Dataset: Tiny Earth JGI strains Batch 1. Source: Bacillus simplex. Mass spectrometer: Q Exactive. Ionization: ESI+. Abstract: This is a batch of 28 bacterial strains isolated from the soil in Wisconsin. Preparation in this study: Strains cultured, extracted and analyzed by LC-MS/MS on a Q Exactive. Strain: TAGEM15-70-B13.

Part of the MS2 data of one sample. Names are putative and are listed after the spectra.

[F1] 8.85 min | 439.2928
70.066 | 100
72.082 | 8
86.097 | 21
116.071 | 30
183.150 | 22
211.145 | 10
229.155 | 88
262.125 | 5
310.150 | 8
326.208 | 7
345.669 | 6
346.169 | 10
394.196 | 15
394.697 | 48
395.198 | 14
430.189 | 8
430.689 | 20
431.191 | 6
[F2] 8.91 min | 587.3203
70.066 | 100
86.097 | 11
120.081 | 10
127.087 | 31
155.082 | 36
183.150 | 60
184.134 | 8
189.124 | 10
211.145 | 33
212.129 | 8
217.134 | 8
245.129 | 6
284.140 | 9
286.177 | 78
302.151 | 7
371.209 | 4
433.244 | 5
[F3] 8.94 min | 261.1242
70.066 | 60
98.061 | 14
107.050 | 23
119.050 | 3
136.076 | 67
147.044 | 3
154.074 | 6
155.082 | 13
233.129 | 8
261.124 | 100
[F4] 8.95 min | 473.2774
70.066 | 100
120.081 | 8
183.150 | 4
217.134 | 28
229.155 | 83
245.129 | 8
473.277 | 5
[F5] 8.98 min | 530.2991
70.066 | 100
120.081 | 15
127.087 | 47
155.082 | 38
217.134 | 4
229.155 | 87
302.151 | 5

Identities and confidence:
F1 (439.2928): Ion C22H39N4O5+, likely [M+H]+ of C22H38N4O5; structure open.
Fragment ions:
326.208 C16H28N3O4+ (loss of C6H11NO)
229.155 C11H21N2O3+
211.145 C11H19N2O2+
183.150 C10H19N2O+
116.071 C5H10NO2+
86.097 C5H12N+
72.082 C4H10N+
70.066 C4H8N+
F2 (587.3203): Ion C29H43N6O7+, likely [M+H]+ of C29H42N6O7; structure open.
Candidates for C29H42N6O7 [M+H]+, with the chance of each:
CC(C)CC(NC(=O)C1CCCN1C(=O)C(Cc1ccccc1)NC(=O)C1CCCN1C(=O)CN)C(=O)NCC(=O)O (in silico) 18%
none of these 82%
Fragment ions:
302.151 C16H20N3O3+
286.177 C13H24N3O4+
284.140 C16H18N3O2+
245.129 C14H17N2O2+
217.134 C13H17N2O+
212.129 C11H18NO3+
211.145 C11H19N2O2+
189.124 C8H17N2O3+
184.134 C10H18NO2+
183.150 C10H19N2O+
155.082 C7H11N2O2+
127.087 C6H11N2O+
120.081 C8H10N+
86.097 C5H12N+
70.066 C4H8N+
F3 (261.1242): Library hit: cyclo(tyrosyl-prolyl); C14H16N2O3; [M+H]+; O=C1C(Cc2ccc(O)cc2)N=C(O)C2CCCN12.
Fragment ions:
261.124 precursor
233.129 C13H17N2O2+ (loss of CO)
155.082 C7H11N2O2+ (*C1N=C(O)C2CCCN2C1=O)
147.044 C9H7O2+ (loss of C5H10N2O)
136.076 C8H10NO+ tyrosine immonium
119.050 C8H7O+ (loss of C6H10N2O2)
107.050 C7H7O+ hydroxybenzyl
98.061 C5H8NO+ (loss of C9H9NO2)
70.066 C4H8N+ pyrrolinium (proline/pyrrolidine immonium)
F4 (473.2774): Composition C25H37N4O5+; not identified further.
Fragment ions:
473.277 precursor
245.129 C14H17N2O2+
229.155 C11H21N2O3+
217.134 C13H17N2O+
183.150 C10H19N2O+
120.081 C8H10N+
70.066 C4H8N+
F5 (530.2991): Ion C27H40N5O6+, likely [M+H]+ of C27H39N5O6; structure open. Likely class: Polypeptides.
Candidates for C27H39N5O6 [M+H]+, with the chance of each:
CCC(C)C(NC(=O)C1CCCN1C(=O)C(Cc1ccccc1)NC(=O)C1CCCN1C(=O)CN)C(=O)O 49%
CC(C)CC(NC(=O)C1CCCN1C(=O)C(Cc1ccccc1)NC(=O)C1CCCN1C(=O)CN)C(=O)O 21%
none of these 30%
Fragment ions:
302.151 C16H20N3O3+
229.155 C11H21N2O3+
217.134 C13H17N2O+
155.082 C7H11N2O2+
127.087 C6H11N2O+
120.081 C8H10N+
70.066 C4H8N+
